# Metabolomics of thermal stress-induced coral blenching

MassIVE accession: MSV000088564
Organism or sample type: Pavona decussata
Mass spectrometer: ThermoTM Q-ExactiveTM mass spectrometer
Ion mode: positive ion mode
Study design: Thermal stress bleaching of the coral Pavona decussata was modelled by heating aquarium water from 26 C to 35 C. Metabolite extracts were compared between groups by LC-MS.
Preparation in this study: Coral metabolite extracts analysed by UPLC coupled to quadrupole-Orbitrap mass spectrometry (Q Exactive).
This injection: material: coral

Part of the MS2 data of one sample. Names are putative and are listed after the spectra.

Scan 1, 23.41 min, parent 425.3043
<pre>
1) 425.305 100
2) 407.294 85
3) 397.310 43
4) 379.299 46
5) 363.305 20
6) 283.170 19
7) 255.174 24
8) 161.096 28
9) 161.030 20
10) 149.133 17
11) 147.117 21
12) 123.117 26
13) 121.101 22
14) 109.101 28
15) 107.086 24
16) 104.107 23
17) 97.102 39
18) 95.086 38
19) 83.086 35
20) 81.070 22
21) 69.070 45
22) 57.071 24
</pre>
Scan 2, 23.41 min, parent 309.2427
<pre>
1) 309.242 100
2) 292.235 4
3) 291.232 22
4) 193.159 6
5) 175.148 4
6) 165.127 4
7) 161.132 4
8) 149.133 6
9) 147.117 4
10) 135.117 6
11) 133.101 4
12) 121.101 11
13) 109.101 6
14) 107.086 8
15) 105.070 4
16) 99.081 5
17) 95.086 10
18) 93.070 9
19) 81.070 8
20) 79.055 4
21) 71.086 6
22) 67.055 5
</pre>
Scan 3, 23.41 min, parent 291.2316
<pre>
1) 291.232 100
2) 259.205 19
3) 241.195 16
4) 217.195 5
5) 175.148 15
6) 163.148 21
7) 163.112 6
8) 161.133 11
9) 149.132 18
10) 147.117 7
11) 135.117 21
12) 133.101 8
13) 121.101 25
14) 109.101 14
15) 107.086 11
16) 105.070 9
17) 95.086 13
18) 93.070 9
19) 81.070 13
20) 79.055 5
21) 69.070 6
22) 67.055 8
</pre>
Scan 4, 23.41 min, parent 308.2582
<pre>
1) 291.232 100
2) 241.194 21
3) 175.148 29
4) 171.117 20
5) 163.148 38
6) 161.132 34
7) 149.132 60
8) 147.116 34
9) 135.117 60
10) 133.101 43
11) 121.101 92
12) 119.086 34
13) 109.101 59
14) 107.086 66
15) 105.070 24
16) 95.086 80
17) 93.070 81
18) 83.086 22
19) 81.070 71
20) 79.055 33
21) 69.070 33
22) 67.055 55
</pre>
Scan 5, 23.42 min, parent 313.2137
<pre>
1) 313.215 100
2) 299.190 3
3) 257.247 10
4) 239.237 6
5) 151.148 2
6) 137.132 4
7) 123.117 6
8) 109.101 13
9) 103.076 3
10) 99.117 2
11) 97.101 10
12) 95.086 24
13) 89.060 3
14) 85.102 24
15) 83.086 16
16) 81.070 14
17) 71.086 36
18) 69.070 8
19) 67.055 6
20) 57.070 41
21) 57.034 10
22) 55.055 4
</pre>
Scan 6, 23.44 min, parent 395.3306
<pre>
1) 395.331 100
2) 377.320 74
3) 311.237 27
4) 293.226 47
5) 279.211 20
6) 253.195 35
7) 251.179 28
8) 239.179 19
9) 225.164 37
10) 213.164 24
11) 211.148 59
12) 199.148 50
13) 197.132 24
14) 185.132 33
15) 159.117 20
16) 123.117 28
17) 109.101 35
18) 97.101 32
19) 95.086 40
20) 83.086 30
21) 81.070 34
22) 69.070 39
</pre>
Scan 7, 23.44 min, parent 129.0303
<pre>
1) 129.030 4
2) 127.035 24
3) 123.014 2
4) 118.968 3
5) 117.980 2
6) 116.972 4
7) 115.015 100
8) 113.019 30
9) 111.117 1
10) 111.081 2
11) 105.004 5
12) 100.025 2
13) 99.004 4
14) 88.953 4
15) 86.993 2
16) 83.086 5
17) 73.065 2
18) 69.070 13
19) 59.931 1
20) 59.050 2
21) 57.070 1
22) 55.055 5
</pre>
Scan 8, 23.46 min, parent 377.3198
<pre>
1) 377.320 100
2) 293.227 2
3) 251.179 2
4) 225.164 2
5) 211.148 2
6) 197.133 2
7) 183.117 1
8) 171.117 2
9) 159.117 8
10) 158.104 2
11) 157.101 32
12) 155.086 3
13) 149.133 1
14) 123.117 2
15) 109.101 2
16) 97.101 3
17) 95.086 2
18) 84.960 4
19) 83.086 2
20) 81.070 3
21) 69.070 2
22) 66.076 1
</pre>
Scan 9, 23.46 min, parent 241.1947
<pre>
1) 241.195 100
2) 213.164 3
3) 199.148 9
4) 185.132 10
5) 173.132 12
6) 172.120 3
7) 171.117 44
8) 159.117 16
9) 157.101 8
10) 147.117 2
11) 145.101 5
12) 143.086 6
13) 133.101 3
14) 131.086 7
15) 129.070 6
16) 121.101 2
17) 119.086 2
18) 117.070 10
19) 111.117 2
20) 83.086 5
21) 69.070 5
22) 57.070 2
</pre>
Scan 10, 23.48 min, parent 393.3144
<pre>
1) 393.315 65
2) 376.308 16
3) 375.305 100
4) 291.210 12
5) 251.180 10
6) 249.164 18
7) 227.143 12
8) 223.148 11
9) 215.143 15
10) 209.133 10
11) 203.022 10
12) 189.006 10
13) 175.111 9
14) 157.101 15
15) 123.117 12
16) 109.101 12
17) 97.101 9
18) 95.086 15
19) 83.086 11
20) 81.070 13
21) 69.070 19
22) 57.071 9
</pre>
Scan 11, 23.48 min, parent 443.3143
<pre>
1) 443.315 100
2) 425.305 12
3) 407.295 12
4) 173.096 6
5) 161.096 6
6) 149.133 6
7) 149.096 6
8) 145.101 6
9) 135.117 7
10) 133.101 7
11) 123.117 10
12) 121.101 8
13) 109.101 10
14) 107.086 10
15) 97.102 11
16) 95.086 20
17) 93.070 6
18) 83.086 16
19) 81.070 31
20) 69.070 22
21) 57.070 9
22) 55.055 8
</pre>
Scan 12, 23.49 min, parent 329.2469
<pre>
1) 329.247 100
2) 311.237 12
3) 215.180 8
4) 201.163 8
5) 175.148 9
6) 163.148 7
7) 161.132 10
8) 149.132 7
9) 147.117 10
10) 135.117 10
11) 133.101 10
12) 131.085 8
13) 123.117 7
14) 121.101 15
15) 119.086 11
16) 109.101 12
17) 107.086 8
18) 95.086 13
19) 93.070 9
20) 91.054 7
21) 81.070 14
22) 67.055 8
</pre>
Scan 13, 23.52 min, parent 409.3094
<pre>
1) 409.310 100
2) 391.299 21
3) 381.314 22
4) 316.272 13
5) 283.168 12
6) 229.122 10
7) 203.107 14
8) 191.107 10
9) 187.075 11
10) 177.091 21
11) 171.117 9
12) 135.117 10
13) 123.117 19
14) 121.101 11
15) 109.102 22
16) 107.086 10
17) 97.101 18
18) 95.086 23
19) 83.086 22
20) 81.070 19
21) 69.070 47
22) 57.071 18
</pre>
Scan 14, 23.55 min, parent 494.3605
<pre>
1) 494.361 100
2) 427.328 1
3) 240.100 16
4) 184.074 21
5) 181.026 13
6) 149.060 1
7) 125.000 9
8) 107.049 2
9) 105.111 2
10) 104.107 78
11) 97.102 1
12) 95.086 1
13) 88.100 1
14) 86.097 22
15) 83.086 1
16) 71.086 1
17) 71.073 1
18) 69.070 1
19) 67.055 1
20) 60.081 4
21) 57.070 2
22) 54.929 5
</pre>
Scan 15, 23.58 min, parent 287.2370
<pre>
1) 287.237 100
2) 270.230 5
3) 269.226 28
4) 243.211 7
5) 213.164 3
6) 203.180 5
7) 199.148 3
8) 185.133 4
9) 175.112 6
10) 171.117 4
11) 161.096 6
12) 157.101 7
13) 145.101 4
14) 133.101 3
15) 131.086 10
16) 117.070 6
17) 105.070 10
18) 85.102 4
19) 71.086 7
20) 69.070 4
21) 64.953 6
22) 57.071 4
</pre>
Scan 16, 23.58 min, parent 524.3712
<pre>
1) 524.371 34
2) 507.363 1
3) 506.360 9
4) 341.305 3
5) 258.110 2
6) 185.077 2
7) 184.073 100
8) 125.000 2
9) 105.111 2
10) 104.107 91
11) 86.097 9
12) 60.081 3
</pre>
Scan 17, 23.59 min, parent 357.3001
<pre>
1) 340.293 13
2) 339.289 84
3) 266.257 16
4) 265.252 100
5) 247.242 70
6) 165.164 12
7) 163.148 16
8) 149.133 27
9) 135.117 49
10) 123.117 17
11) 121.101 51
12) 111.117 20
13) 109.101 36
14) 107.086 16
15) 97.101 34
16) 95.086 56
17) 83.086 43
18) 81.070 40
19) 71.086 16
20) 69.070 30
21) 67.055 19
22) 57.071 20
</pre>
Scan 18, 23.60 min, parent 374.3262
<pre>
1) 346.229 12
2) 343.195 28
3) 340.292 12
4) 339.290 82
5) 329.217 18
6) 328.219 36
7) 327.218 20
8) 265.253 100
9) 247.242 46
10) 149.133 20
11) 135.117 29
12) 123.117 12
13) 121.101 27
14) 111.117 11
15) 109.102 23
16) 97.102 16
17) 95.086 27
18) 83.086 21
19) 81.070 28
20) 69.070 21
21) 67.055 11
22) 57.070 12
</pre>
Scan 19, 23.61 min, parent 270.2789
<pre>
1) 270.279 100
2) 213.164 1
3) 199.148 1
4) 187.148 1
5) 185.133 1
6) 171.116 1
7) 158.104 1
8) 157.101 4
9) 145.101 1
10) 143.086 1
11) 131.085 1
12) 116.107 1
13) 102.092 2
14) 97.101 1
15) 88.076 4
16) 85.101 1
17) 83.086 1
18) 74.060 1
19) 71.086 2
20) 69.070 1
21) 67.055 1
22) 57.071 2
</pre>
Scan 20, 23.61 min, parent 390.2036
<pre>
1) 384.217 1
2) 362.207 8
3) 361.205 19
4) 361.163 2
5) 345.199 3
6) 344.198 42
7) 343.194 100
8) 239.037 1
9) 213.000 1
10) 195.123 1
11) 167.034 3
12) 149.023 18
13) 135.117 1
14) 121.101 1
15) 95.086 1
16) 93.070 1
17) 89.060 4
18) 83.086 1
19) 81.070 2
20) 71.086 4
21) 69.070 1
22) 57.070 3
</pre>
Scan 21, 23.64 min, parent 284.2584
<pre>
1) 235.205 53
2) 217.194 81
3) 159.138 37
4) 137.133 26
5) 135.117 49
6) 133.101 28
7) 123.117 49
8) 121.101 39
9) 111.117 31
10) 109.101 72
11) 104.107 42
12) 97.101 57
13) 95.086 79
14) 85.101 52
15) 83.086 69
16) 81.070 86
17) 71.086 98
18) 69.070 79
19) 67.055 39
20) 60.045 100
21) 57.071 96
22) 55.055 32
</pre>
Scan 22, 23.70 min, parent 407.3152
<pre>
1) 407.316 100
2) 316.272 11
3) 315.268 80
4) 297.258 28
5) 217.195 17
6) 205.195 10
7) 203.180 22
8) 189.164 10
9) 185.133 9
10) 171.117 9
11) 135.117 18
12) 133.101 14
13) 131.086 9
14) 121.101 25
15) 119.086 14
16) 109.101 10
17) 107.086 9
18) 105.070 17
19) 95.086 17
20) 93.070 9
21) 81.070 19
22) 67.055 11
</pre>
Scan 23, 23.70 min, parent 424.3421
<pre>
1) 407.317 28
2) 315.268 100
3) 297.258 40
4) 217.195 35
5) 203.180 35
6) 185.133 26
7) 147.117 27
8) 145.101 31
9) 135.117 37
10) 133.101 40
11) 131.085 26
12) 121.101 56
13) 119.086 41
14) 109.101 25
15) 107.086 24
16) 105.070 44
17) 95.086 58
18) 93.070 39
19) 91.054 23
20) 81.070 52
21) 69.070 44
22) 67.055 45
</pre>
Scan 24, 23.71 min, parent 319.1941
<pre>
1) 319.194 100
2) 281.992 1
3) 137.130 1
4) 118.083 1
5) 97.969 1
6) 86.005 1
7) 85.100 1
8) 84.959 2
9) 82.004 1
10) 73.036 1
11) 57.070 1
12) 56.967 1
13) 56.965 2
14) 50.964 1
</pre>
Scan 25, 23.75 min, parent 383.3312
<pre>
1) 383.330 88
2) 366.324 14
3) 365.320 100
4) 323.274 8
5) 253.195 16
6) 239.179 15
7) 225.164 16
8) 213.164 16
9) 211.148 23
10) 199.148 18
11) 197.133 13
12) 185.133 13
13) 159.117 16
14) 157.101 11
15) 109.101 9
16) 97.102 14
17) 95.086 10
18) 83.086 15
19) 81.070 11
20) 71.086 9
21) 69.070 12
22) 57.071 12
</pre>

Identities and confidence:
1 (425.3043): Formula only (level 4): ion C28H41O3+; adduct uncertain.
Peaks: 425.305 precursor; 407.294 C28H39O2+ (H2O lost); 397.310 C27H41O2+ (CO lost); 379.299 C27H39O+ (CH2O2 lost); 363.305 C27H39+ (CH2O3 lost); 283.170 C19H23O2+ (C9H18O lost); 255.174 C18H23O+ (C10H18O2 lost); 161.096 C11H13O+; 149.133 C11H17+; 147.117 C11H15+; 123.117 C9H15+; 121.101 C9H13+; 109.101 C8H13+; 107.086 C8H11+; 97.102 C7H13+; 95.086 C7H11+; 83.086 C6H11+; 81.070 C6H9+; 69.070 C5H9+; 57.071 C4H9+
2 (309.2427): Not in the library, but it fragments like FA 18:3;O offset by +14.0157 = +CH2. Ion C19H33O3+, neutral C19H32O3. Likely change: one more CH2 (methylated form or homolog). The formula is firmer than the structure.
Peaks: 309.242 precursor; 291.232 C19H31O2+ (H2O lost); 193.159 C13H21O+ (C6H12O2 lost); 175.148 C13H19+ (C6H14O3 lost); 165.127 C11H17O+ (C8H16O2 lost); 161.132 C12H17+ (C7H16O3 lost); 149.133 C11H17+ (C8H16O3 lost); 147.117 C11H15+ (C8H18O3 lost); 135.117 C10H15+ (C9H18O3 lost); 133.101 C10H13+ (C9H20O3 lost); 121.101 C9H13+ (C10H20O3 lost); 109.101 C8H13+; 107.086 C8H11+; 105.070 C8H9+; 99.081 C6H11O+; 95.086 C7H11+; 93.070 C7H9+; 81.070 C6H9+; 79.055 C6H7+; 71.086 C5H11+; 67.055 C5H7+
3 (291.2316): Ion formula C19H31O2+; adduct and structure open. Estimated probability 1.00.
Peaks: 291.232 precursor; 259.205 C18H27O+ (CH4O lost); 241.195 C18H25+ (CH6O2 lost); 217.195 C16H25+ (C3H6O2 lost); 175.148 C13H19+ (C6H12O2 lost); 163.148 C12H19+ (C7H12O2 lost); 163.112 C11H15O+ (C8H16O lost); 161.133 C12H17+ (C7H14O2 lost); 149.132 C11H17+ (C8H14O2 lost); 147.117 C11H15+ (C8H16O2 lost); 135.117 C10H15+ (C9H16O2 lost); 133.101 C10H13+ (C9H18O2 lost); 121.101 C9H13+ (C10H18O2 lost); 109.101 C8H13+ (C11H18O2 lost); 107.086 C8H11+ (C11H20O2 lost); 105.070 C8H9+ (C11H22O2 lost); 95.086 C7H11+ (C12H20O2 lost); 93.070 C7H9+ (C12H22O2 lost); 81.070 C6H9+; 79.055 C6H7+; 69.070 C5H9+; 67.055 C5H7+
4 (308.2582): Ion formula C19H34NO2+; adduct and structure open. Estimated probability 1.00.
Peaks: 291.232 C19H31O2+ (NH3 lost); 175.148 C13H19+ (C6H15NO2 lost); 163.148 C12H19+ (C7H15NO2 lost); 161.132 C12H17+ (C7H17NO2 lost); 149.132 C11H17+ (C8H17NO2 lost); 147.116 C11H15+ (C8H19NO2 lost); 135.117 C10H15+ (C9H19NO2 lost); 133.101 C10H13+ (C9H21NO2 lost); 121.101 C9H13+ (C10H21NO2 lost); 119.086 C9H11+ (C10H23NO2 lost); 109.101 C8H13+ (C11H21NO2 lost); 107.086 C8H11+; 105.070 C8H9+; 95.086 C7H11+; 93.070 C7H9+; 83.086 C6H11+; 81.070 C6H9+; 79.055 C6H7+; 69.070 C5H9+; 67.055 C5H7+
5 (313.2137): Ion formula C19H30NaO2+; adduct and structure open. This ion alone may not settle the call. Estimated probability 0.97.
Peaks: 313.215 precursor; 137.132 C10H17+ (C9H13NaO2 lost); 123.117 C9H15+ (C10H15NaO2 lost); 109.101 C8H13+; 103.076 C5H11O2+; 99.117 C7H15+; 97.101 C7H13+; 95.086 C7H11+; 85.102 C6H13+; 83.086 C6H11+; 81.070 C6H9+; 71.086 C5H11+; 69.070 C5H9+; 67.055 C5H7+; 57.070 C4H9+; 57.034 C3H5O+; 55.055 C4H7+
6 (395.3306): Ion formula C28H43O+; adduct and structure open. Estimated probability 1.00.
Peaks: 395.331 precursor; 377.320 C28H41+ (H2O lost); 311.237 C22H31O+ (C6H12 lost); 293.226 C22H29+ (C6H14O lost); 279.211 C21H27+ (C7H16O lost); 253.195 C19H25+ (C9H18O lost); 251.179 C19H23+ (C9H20O lost); 239.179 C18H23+ (C10H20O lost); 225.164 C17H21+ (C11H22O lost); 213.164 C16H21+ (C12H22O lost); 211.148 C16H19+ (C12H24O lost); 199.148 C15H19+ (C13H24O lost); 197.132 C15H17+ (C13H26O lost); 185.132 C14H17+; 159.117 C12H15+; 123.117 C9H15+; 109.101 C8H13+; 97.101 C7H13+; 95.086 C7H11+; 83.086 C6H11+; 81.070 C6H9+; 69.070 C5H9+
7 (129.0303): Not annotated.
8 (377.3198): Ion formula C28H41+; adduct and structure open. Class: Steroids and steroid derivatives. Estimated probability 0.93.
Peaks: 377.320 precursor; 293.227 C22H29+ (C6H12 lost); 225.164 C17H21+ (C11H20 lost); 211.148 C16H19+ (C12H22 lost); 197.133 C15H17+ (C13H24 lost); 183.117 C14H15+ (C14H26 lost); 171.117 C13H15+; 159.117 C12H15+; 157.101 C12H13+; 155.086 C12H11+; 123.117 C9H15+; 109.101 C8H13+; 97.101 C7H13+; 95.086 C7H11+; 83.086 C6H11+; 81.070 C6H9+; 69.070 C5H9+
9 (241.1947): Ion formula C18H25+; adduct and structure open. Estimated probability 1.00.
Peaks: 241.195 precursor; 213.164 C16H21+ (C2H4 lost); 199.148 C15H19+ (C3H6 lost); 185.132 C14H17+ (C4H8 lost); 173.132 C13H17+ (C5H8 lost); 171.117 C13H15+ (C5H10 lost); 159.117 C12H15+ (C6H10 lost); 157.101 C12H13+ (C6H12 lost); 147.117 C11H15+ (C7H10 lost); 145.101 C11H13+ (C7H12 lost); 143.086 C11H11+ (C7H14 lost); 133.101 C10H13+ (C8H12 lost); 131.086 C10H11+ (C8H14 lost); 129.070 C10H9+ (C8H16 lost); 121.101 C9H13+ (C9H12 lost); 119.086 C9H11+ (C9H14 lost); 117.070 C9H9+ (C9H16 lost); 111.117 C8H15+ (C10H10 lost); 83.086 C6H11+ (C12H14 lost); 69.070 C5H9+ (C13H16 lost)
10 (393.3144): Ion formula C28H41O+; adduct and structure open. Estimated probability 0.97.
Peaks: 393.315 precursor; 375.305 C28H39+ (H2O lost); 291.210 C22H27+ (C6H14O lost); 251.180 C19H23+ (C9H18O lost); 249.164 C19H21+ (C9H20O lost); 227.143 C16H19O+ (C12H22 lost); 223.148 C17H19+ (C11H22O lost); 215.143 C15H19O+ (C13H22 lost); 209.133 C16H17+ (C12H24O lost); 175.111 C12H15O+; 157.101 C12H13+; 123.117 C9H15+; 109.101 C8H13+; 97.101 C7H13+; 95.086 C7H11+; 83.086 C6H11+; 81.070 C6H9+; 69.070 C5H9+; 57.071 C4H9+
11 (443.3143): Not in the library, but it fragments like Ergosterol peroxide (CC(C)C(C)C=CC(C)C1CCC2C1(C)CCC1C23C=CC2(CC(O)CCC12C)OO3) offset by +13.9793 = +O -H2. So [M+H]+ of C28H42O4. Most simply CH2 oxidized to a carbonyl, position undetermined. The link is tentative.
Peaks: 443.315 precursor; 425.305 C28H41O3+ (H2O lost); 407.295 C28H39O2+ (2 H2O lost); 173.096 C12H13O+; 161.096 C11H13O+; 149.133 C11H17+; 149.096 C10H13O+; 145.101 C11H13+; 135.117 C10H15+; 133.101 C10H13+; 123.117 C9H15+; 121.101 C9H13+; 109.101 C8H13+; 107.086 C8H11+; 97.102 C7H13+; 95.086 C7H11+; 93.070 C7H9+; 83.086 C6H11+; 81.070 C6H9+; 69.070 C5H9+; 57.070 C4H9+; 55.055 C4H7+
12 (329.2469): Ion formula C22H33O2+; adduct and structure open.
Peaks: 329.247 precursor; 311.237 C22H31O+ (H2O lost); 215.180 C16H23+ (C6H10O2 lost); 201.163 C15H21+ (C7H12O2 lost); 175.148 C13H19+ (C9H14O2 lost); 163.148 C12H19+ (C10H14O2 lost); 161.132 C12H17+ (C10H16O2 lost); 149.132 C11H17+ (C11H16O2 lost); 147.117 C11H15+ (C11H18O2 lost); 135.117 C10H15+ (C12H18O2 lost); 133.101 C10H13+ (C12H20O2 lost); 131.085 C10H11+ (C12H22O2 lost); 123.117 C9H15+; 121.101 C9H13+; 119.086 C9H11+; 109.101 C8H13+; 107.086 C8H11+; 95.086 C7H11+; 93.070 C7H9+; 91.054 C7H7+; 81.070 C6H9+; 67.055 C5H7+
13 (409.3094): Ion formula probably C28H41O2+.
Peaks: 409.310 precursor; 229.122 C15H17O2+ (C13H24 lost); 203.107 C13H15O2+; 191.107 C12H15O2+; 187.075 C12H11O2+; 177.091 C11H13O2+; 171.117 C13H15+; 135.117 C10H15+; 123.117 C9H15+; 121.101 C9H13+; 109.102 C8H13+; 107.086 C8H11+; 97.101 C7H13+; 95.086 C7H11+; 83.086 C6H11+; 81.070 C6H9+; 69.070 C5H9+; 57.071 C4H9+
14 (494.3605): Ion C25H53NO6P+, likely [M+H]+ of C25H52NO6P; structure open. Estimated probability 0.96.
Peaks: 494.361 precursor; 240.100 C8H19NO5P+; 184.074 C5H15NO4P+; 181.026 C5H10O5P+; 125.000 C2H6O4P+; 104.107 C5H14NO+; 86.097 C5H12N+; 60.081 C3H10N+
15 (287.2370): Ion formula C20H31O+; adduct and structure open. Estimated probability 1.00.
Peaks: 287.237 precursor; 269.226 C20H29+ (H2O lost); 243.211 C18H27+ (C2H4O lost); 213.164 C16H21+ (C4H10O lost); 203.180 C15H23+ (C5H8O lost); 199.148 C15H19+ (C5H12O lost); 185.133 C14H17+ (C6H14O lost); 175.112 C12H15O+ (C8H16 lost); 171.117 C13H15+ (C7H16O lost); 161.096 C11H13O+ (C9H18 lost); 157.101 C12H13+ (C8H18O lost); 145.101 C11H13+ (C9H18O lost); 133.101 C10H13+ (C10H18O lost); 131.086 C10H11+ (C10H20O lost); 117.070 C9H9+ (C11H22O lost); 105.070 C8H9+ (C12H22O lost); 85.102 C6H13+; 71.086 C5H11+; 69.070 C5H9+; 57.071 C4H9+
16 (524.3712): Lipid: LPC 18:0 (C26H54NO7P, [M+H]+).
Peaks: 524.371 precursor; 506.360 C26H53NO6P+ (H2O lost); 184.073 C5H15NO4P+; 104.107 C5H14NO+; 86.097 C5H12N+
17 (357.3001): [M+H]+ of MG 18:1, C21H40O4; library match, given at the level the spectrum supports.
Peaks: 339.289 C21H39O3+ (H2O lost); 265.252 C18H33O+ (C3H8O3 lost); 247.242 C18H31+ (C3H10O4 lost); 165.164 C12H21+ (C9H20O4 lost); 163.148 C12H19+ (C9H22O4 lost); 149.133 C11H17+; 135.117 C10H15+; 123.117 C9H15+; 121.101 C9H13+; 111.117 C8H15+; 109.101 C8H13+; 107.086 C8H11+; 97.101 C7H13+; 95.086 C7H11+; 83.086 C6H11+; 81.070 C6H9+; 71.086 C5H11+; 69.070 C5H9+; 67.055 C5H7+; 57.071 C4H9+
18 (374.3262): Ion C21H44NO4+, likely [M+NH4]+ of C21H40O4; structure open.
Peaks: 339.290 C21H39O3+ (H2O + NH3 lost); 265.253 C18H33O+ (C3H11NO3 lost); 247.242 C18H31+ (C3H13NO4 lost); 149.133 C11H17+; 135.117 C10H15+; 123.117 C9H15+; 121.101 C9H13+; 111.117 C8H15+; 109.102 C8H13+; 97.102 C7H13+; 95.086 C7H11+; 83.086 C6H11+; 81.070 C6H9+; 69.070 C5H9+; 67.055 C5H7+; 57.070 C4H9+
19 (270.2789): Ion C17H36NO+, likely [M+H]+ of C17H35NO; structure open. Estimated probability 0.92.
Structure candidates for C17H35NO [M+H]+, most likely first: Heptadecanamide, CCCCCCCCCCCCCCCCC(N)=O, p=39%; none of these, p=61%
Peaks: 270.279 precursor; 116.107 C6H14NO+ (C11H22 lost); 102.092 C5H12NO+ (C12H24 lost); 97.101 C7H13+ (C10H23NO lost); 88.076 C4H10NO+ (C13H26 lost); 85.101 C6H13+ (C11H23NO lost); 83.086 C6H11+ (C11H25NO lost); 74.060 C3H8NO+ (C14H28 lost); 71.086 C5H11+ (C12H25NO lost); 69.070 C5H9+; 67.055 C5H7+; 57.071 C4H9+
20 (390.2036): Not annotated.
21 (284.2584): Ion formula C17H34NO2+; adduct and structure open.
Peaks: 235.205 C16H27O+ (CH7NO lost); 159.138 C9H19O2+ (C8H15N lost); 137.133 C10H17+ (C7H17NO2 lost); 135.117 C10H15+ (C7H19NO2 lost); 133.101 C10H13+ (C7H21NO2 lost); 123.117 C9H15+ (C8H19NO2 lost); 121.101 C9H13+ (C8H21NO2 lost); 111.117 C8H15+ (C9H19NO2 lost); 109.101 C8H13+ (C9H21NO2 lost); 104.107 C5H14NO+ (C12H20O lost); 97.101 C7H13+ (C10H21NO2 lost); 95.086 C7H11+ (C10H23NO2 lost); 85.101 C6H13+ (C11H21NO2 lost); 83.086 C6H11+; 81.070 C6H9+; 71.086 C5H11+; 69.070 C5H9+; 67.055 C5H7+; 60.045 C2H6NO+; 57.071 C4H9+; 55.055 C4H7+
22 (407.3152): Ion formula C25H43O4+; adduct and structure open.
Peaks: 407.316 precursor; 315.268 C22H35O+ (C3H8O3 lost); 297.258 C22H33+ (C3H10O4 lost); 217.195 C16H25+ (C9H18O4 lost); 205.195 C15H25+; 203.180 C15H23+; 189.164 C14H21+; 185.133 C14H17+; 171.117 C13H15+; 135.117 C10H15+; 133.101 C10H13+; 131.086 C10H11+; 121.101 C9H13+; 119.086 C9H11+; 109.101 C8H13+; 107.086 C8H11+; 105.070 C8H9+; 95.086 C7H11+; 93.070 C7H9+; 81.070 C6H9+; 67.055 C5H7+
23 (424.3421): Ion C25H46NO4+, likely [M+NH4]+ of C25H42O4; structure open.
Peaks: 407.317 C25H43O4+ (NH3 lost); 315.268 C22H35O+ (C3H11NO3 lost); 297.258 C22H33+ (C3H13NO4 lost); 217.195 C16H25+; 203.180 C15H23+; 185.133 C14H17+; 147.117 C11H15+; 145.101 C11H13+; 135.117 C10H15+; 133.101 C10H13+; 131.085 C10H11+; 121.101 C9H13+; 119.086 C9H11+; 109.101 C8H13+; 107.086 C8H11+; 105.070 C8H9+; 95.086 C7H11+; 93.070 C7H9+; 91.054 C7H7+; 81.070 C6H9+; 69.070 C5H9+; 67.055 C5H7+
24 (319.1941): Unassigned.
25 (383.3312): Ion formula C27H43O+; adduct and structure open.
Peaks: 383.330 precursor; 365.320 C27H41+ (H2O lost); 323.274 C24H35+ (C3H8O lost); 253.195 C19H25+ (C8H18O lost); 239.179 C18H23+ (C9H20O lost); 225.164 C17H21+ (C10H22O lost); 213.164 C16H21+ (C11H22O lost); 211.148 C16H19+ (C11H24O lost); 199.148 C15H19+ (C12H24O lost); 197.133 C15H17+ (C12H26O lost); 185.133 C14H17+ (C13H26O lost); 159.117 C12H15+; 157.101 C12H13+; 109.101 C8H13+; 97.102 C7H13+; 95.086 C7H11+; 83.086 C6H11+; 81.070 C6H9+; 71.086 C5H11+; 69.070 C5H9+; 57.071 C4H9+
